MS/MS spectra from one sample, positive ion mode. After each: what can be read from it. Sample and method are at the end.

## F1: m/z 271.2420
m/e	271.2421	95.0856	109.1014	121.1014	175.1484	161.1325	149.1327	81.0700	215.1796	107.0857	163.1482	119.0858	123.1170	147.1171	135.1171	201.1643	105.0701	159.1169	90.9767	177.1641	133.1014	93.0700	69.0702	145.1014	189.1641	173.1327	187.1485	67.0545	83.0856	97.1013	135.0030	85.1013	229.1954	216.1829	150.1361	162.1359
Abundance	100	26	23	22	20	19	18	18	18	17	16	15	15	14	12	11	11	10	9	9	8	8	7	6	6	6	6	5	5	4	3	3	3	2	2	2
label	C20H31+ (precursor)	C7H11+	C8H13+	C9H13+	C13H19+ (C7H12 lost)	C12H17+	C11H17+	C6H9+	C16H23+ (C4H8 lost)	C8H11+	C12H19+	C9H11+	C9H15+	C11H15+	C10H15+	C15H21+ (C5H10 lost)	C8H9+	C12H15+	-	C13H21+ (C7H10 lost)	C10H13+	C7H9+	C5H9+	C11H13+	C14H21+ (C6H10 lost)	C13H17+ (C7H14 lost)	C14H19+ (C6H12 lost)	C5H7+	C6H11+	C7H13+	-	C6H13+	C17H25+ (C3H6 lost)	-	-	-
Interpretation: Composition C20H31+; not identified further. Estimated probability 1.00. Eluted at 5.5 min.

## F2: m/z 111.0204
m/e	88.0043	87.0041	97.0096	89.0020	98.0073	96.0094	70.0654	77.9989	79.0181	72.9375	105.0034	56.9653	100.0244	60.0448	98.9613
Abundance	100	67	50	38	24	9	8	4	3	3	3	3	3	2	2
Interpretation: No annotation. Eluted at 5.6 min.

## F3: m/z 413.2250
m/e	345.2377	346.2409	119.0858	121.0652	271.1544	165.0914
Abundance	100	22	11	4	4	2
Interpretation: Not annotated. Eluted at 5.9 min.

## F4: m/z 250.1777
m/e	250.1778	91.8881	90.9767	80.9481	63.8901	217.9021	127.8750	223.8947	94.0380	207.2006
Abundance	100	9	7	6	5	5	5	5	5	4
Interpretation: No annotation. Eluted at 5.5 min.

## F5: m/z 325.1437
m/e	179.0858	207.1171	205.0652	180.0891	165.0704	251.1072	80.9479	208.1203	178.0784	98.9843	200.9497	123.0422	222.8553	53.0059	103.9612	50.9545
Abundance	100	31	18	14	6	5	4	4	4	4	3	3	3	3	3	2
label	C14H11+	C16H15+	C15H9O+	-	C13H9+	C17H15O2+ (C3H6O2 lost)	-	-	-	-	-	-	-	-	-	-
Interpretation: C20H21O4+; most likely C20H20O4 as [M+H]+. No structure assigned. Estimated probability 0.97. Eluted at 5.4 min.
Chance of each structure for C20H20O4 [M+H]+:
ethyl 9-(2-ethoxy-2-oxoethyl)fluorene-9-carboxylate, CCOC(=O)CC1(C(=O)OCC)c2ccccc2-c2ccccc21, p=0.30
CCOC(=O)C1(C(=O)OCC)Cc2ccccc2-c2ccccc21 (in silico), p=0.08
diethyl 2-(9H-fluoren-9-yl)propanedioate, CCOC(=O)C(C(=O)OCC)C1c2ccccc2-c2ccccc21, p=0.07
not listed, p=0.55

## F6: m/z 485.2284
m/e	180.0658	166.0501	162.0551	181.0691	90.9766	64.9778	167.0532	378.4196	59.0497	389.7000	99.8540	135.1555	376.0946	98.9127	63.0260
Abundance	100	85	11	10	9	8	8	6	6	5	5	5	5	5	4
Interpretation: No confident match or formula. Eluted at 5.7 min.

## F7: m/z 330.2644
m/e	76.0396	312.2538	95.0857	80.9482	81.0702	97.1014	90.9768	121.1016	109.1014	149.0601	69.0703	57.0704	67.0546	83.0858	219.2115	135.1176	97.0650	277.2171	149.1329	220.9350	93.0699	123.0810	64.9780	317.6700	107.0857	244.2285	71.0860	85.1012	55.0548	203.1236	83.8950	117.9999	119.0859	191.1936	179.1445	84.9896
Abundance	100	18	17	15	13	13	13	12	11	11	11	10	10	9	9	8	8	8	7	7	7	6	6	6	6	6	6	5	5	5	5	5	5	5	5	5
label	C2H6NO2+	C18H34NO3+ (H2O lost)	C7H11+	-	C6H9+	C7H13+	-	C9H13+	C8H13+	-	C5H9+	C4H9+	C5H7+	C6H11+	C16H27+	C10H15+	C6H9O+	-	C11H17+	-	C7H9+	-	-	-	C8H11+	-	C5H11+	C6H13+	C4H7+	-	-	-	-	-	-	-
Interpretation: Formula C18H35NO4, ion [M+H]+. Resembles 3-hydroxyhexadecanoyl glycine (CCCCCCCCCCCCCC(O)CC(=O)NCC(=O)O) but not peak for peak; possibly an isomer. Chain isomers are possible. Belongs to Organic acids and derivatives > Carboxylic acids and derivatives. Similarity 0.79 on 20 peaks. Eluted at 5.5 min.

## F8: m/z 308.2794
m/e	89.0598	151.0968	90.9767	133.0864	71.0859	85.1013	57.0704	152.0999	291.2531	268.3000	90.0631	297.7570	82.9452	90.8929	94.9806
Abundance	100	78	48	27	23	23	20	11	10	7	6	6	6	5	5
label	-	C6H15O4+	-	-	C5H11+	C6H13+	C4H9+	-	C16H35O4+ (NH3 lost)	-	-	-	-	-	-
Interpretation: C16H38NO4+; most likely C16H34O4 as [M+NH4]+. No structure assigned. Likely class: Organooxygen compounds. Estimated probability 0.97. Eluted at 5.4 min.
Chance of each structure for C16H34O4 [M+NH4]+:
2-[2-(2-decoxyethoxy)ethoxy]ethanol, CCCCCCCCCCOCCOCCOCCO, p=0.49
2-[2-[2-(8-methylnonoxy)ethoxy]ethoxy]ethanol, CC(C)CCCCCCCOCCOCCOCCO, p=0.14
2-[2-[2-(3-methylnonoxy)ethoxy]ethoxy]ethanol, CCCCCCC(C)CCOCCOCCOCCO, p=0.06
2-[2-[2-(7-methylnonoxy)ethoxy]ethoxy]ethanol, CCC(C)CCCCCCOCCOCCOCCO, p=0.04
not listed, p=0.27

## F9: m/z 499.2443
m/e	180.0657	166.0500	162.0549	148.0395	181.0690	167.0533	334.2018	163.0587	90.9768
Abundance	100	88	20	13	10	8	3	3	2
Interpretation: Unassigned. Eluted at 5.7 min.

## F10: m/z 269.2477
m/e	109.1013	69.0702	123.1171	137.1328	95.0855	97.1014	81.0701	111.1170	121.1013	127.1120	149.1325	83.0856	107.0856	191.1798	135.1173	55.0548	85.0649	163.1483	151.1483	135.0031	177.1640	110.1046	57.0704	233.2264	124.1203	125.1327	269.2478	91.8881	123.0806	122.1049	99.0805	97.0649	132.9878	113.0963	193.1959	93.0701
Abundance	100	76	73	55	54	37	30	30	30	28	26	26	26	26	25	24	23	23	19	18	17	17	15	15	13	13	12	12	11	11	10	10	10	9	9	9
label	C8H13+	C5H9+	C9H15+	C10H17+	C7H11+	C7H13+	C6H9+	C8H15+	C9H13+	C8H15O+	-	C6H11+	C8H11+	C14H23+ (C3H10O2 lost)	C10H15+	C4H7+	C5H9O+	-	C11H19+	-	-	-	C4H9+	C17H29+ (2 H2O lost)	-	C9H17+	C17H33O2+ (precursor)	-	C8H11O+	-	C6H11O+	C6H9O+	-	C7H13O+	C14H25+ (C3H8O2 lost)	C7H9+
Interpretation: C17H33O2+; most likely C17H32O2 as [M+H]+. No structure assigned. Estimated probability 0.85. Eluted at 5.7 min.
Chance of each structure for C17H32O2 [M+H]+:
CC(O)CC1C(C)(O)CCC2C(C)(C)CCCC21C, p=0.16
not listed, p=0.84

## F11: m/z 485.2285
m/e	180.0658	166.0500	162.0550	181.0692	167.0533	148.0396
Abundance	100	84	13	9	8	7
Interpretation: No annotation. Eluted at 5.5 min.

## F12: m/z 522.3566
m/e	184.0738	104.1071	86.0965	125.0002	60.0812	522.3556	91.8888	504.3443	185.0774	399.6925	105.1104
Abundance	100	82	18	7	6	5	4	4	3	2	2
label	C5H15NO4P+	C5H14NO+	C5H12N+	C2H6O4P+	C3H10N+	C26H53NO7P+ (precursor)	-	-	-	-	-
Interpretation: LPC 18:1, C26H52NO7P, [M+H]+; lysophosphatidylcholine by its class-specific fragments. Eluted at 5.4 min.

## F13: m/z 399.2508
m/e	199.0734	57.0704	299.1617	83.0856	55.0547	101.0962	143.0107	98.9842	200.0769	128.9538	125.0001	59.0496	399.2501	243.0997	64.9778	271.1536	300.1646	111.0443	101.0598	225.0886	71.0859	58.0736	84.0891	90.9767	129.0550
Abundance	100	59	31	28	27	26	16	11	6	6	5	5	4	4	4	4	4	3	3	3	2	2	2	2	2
label	C6H16O5P+	C4H9+ (*CCCC)	C12H28O6P+ (*OP(=O)(OCCOCCCC)OCCOCCCC)	C6H11+	C4H7+	C6H13O+ (*CCOCCCC)	C2H8O5P+	H4O4P+	-	-	C2H6O4P+	C3H7O+	C18H40O7P+ (precursor)	-	-	-	-	-	-	-	-	-	-	-	-
Interpretation: C18H39O7P, seen as [M+H]+; assigned to Tri(butoxyethyl)phosphate, CCCCOCCOP(=O)(OCCOCCCC)OCCOCCCC. Likely class: Organic phosphoric acids and derivatives. Estimated probability 0.96. Eluted at 5.6 min.
Chance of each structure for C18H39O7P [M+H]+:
Tri(butoxyethyl)phosphate, CCCCOCCOP(=O)(OCCOCCCC)OCCOCCCC, p=0.96
not listed, p=0.04

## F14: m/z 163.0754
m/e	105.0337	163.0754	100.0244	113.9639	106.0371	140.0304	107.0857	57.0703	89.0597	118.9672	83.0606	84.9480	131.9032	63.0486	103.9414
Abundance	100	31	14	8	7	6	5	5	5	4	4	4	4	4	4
label	C7H5O+ (C3H6O lost)	C10H11O2+ (precursor)	-	-	-	-	C8H11+ (C2O2 lost)	-	-	-	-	-	-	-	-
Interpretation: Composition C10H11O2+; not identified further. May be an in-source fragment. Estimated probability 1.00. Eluted at 5.6 min.

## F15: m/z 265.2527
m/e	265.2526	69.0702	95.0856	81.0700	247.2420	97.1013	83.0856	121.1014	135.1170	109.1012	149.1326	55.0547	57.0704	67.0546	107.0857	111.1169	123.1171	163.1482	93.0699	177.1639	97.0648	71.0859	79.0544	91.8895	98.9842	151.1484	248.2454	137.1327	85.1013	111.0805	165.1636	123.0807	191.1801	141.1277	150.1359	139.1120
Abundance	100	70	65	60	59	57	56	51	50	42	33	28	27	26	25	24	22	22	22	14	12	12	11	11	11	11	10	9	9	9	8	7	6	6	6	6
label	C18H33O+ (precursor)	C5H9+	C7H11+	C6H9+	C18H31+ (H2O lost)	C7H13+	C6H11+	C9H13+	C10H15+	C8H13+	C11H17+	C4H7+	C4H9+	C5H7+	C8H11+	C8H15+	C9H15+	C12H19+	C7H9+	C13H21+ (C5H12O lost)	C6H9O+	C5H11+	C6H7+	-	-	C11H19+	-	C10H17+	C6H13+	C7H11O+	C12H21+	C8H11O+	C14H23+ (C4H10O lost)	C9H17O+	-	C9H15O+
Interpretation: Composition C18H33O+; not identified further. Likely class: Fatty Acyls. Estimated probability 1.00. Eluted at 5.9 min.

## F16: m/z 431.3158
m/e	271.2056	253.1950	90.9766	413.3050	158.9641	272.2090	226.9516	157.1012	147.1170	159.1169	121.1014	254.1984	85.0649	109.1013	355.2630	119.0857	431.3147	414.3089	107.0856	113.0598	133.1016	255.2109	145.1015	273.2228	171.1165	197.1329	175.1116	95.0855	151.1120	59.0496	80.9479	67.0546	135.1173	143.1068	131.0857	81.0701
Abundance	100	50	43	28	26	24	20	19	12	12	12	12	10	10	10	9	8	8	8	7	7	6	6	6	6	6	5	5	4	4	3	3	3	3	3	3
label	C19H27O+	C19H25+	-	C27H41O3+ (H2O lost)	-	-	-	C12H13+	C11H15+	C12H15+	C9H13+	-	C5H9O+	C8H13+	C24H35O2+ (C3H8O2 lost)	C9H11+	C27H43O4+ (precursor)	-	C8H11+	C6H9O2+	C10H13+	C19H27+	C11H13+	-	C13H15+	C15H17+	C12H15O+	C7H11+	-	-	-	-	-	-	-	-
Interpretation: C27H43O4+; most likely C27H42O4 as [M+H]+. No structure assigned. Likely class: Steroids and steroid derivatives. Estimated probability 0.96. Eluted at 5.5 min.

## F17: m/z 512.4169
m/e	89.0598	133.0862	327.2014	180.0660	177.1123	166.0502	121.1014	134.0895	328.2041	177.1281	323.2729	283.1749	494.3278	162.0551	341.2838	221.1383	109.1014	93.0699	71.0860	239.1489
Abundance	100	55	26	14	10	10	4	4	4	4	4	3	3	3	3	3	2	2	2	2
label	C4H9O2+	C6H13O3+	C14H31O8+	-	C8H17O4+	-	C9H13+	-	-	-	-	-	-	-	-	-	-	-	-	-
Interpretation: C26H58NO8+; most likely C26H54O8 as [M+NH4]+. No structure assigned. Likely class: Organooxygen compounds. Estimated probability 0.93. Eluted at 5.9 min.
Chance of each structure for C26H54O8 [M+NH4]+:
Dodecylheptaglycol, CCCCCCCCCCCCOCCOCCOCCOCCOCCOCCOCCO, p=0.30
CCCCCCCCCCC(C)OCCOCCOCCOCCOCCOCCOCCO (in silico), p=0.05
not listed, p=0.65

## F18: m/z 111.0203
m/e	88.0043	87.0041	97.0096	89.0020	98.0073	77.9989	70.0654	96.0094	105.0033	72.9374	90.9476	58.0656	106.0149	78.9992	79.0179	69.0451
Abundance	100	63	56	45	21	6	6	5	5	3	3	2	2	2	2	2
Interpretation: No annotation. Eluted at 5.8 min.

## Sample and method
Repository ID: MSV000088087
